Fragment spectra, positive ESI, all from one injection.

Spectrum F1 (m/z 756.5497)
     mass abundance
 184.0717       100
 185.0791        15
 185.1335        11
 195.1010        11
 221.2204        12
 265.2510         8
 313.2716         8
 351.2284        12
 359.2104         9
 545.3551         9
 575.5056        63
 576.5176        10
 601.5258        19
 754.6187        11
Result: Lipid: PC 34:3 (C42H78NO8P, [M+H]+). Sum composition; the individual chains are not resolved. Eluted at 574 s.
Peaks:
351.2284: C17H36O5P+
195.1010: C11H15O3+

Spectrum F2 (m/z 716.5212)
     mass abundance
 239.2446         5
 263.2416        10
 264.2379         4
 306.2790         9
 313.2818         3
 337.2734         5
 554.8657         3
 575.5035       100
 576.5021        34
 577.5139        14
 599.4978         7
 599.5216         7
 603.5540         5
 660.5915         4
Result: [M+H]+ of PE 34:2, C39H74NO8P (rule-based lipid annotation). Only the total of carbons and double bonds is known. Eluted at 581 s.
Peaks:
575.5035: C37H67O4+
337.2734: C21H37O3+
306.2790: C20H36NO+

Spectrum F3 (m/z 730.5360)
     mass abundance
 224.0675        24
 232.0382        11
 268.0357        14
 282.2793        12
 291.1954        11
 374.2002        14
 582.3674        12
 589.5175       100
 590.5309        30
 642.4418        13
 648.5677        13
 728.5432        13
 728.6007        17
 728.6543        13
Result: Fragments are those of a phosphatidylethanolamine. Mass fits PE 35:2, C40H76NO8P, as [M+H]+. Eluted at 597 s.
Peaks:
589.5175: C38H69O4+
374.2002: C22H31O3P+•
291.1954: C18H27O3+
282.2793: C18H36NO+
268.0357: C11H11NO5P+
224.0675: C7H15NO5P+

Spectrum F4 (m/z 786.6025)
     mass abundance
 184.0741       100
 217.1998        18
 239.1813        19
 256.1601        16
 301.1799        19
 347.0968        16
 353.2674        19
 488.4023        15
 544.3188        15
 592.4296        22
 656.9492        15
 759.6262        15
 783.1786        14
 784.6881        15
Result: phosphatidylcholine; PC 36:2; C44H84NO8P; [M+H]+. Eluted at 613 s.
Peaks:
353.2674: C21H37O4+
301.1799: C19H25O3+
184.0741: C5H15NO4P+

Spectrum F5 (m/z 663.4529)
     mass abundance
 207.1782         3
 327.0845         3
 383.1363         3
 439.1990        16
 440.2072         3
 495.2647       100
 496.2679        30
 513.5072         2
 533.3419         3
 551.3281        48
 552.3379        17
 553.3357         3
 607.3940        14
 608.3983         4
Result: [M+H]+ of Tris(2,4-di-tert-butylphenyl)phosphate (C42H63O4P); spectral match. c1cc(C(C)(C)C)cc(C(C)(C)C)c1OP(=O)(Oc1ccc(C(C)(C)C)cc1C(C)(C)C)Oc1ccc(C(C)(C)C)cc1C(C)(C)C. (Organic acids and derivatives / Organic phosphoric acids and derivatives). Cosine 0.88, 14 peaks. Eluted at 681 s.
Peaks:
552.3379: C34H49O4P+•
551.3281: C34H48O4P+
495.2647: C30H40O4P+

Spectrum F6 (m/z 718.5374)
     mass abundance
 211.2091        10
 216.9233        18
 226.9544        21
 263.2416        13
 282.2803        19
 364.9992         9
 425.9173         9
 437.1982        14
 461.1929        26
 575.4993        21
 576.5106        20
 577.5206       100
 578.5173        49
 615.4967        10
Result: [M+H]+ of PE 34:1, C39H76NO8P (rule-based lipid annotation). Eluted at 727 s.
Peaks:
615.4967: C39H67O5+
577.5206: C37H69O4+
576.5106: C33H71NO4P+

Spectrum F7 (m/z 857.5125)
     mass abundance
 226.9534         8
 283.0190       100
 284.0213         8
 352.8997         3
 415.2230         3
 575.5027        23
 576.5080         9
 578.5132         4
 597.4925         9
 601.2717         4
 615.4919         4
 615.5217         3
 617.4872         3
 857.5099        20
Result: C43H79NaO13P+; most likely C43H79O13P as [M+Na]+. No structure assigned. Class: Glycerophospholipids. Eluted at 727 s.
Peaks:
857.5099: precursor
615.4919: C39H68O3P+
283.0190: C6H13NaO9P+

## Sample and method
Acquired on: maXis
Run type: blank
Method: C18 reversed phase, ESI, maXis Q-TOF
Project: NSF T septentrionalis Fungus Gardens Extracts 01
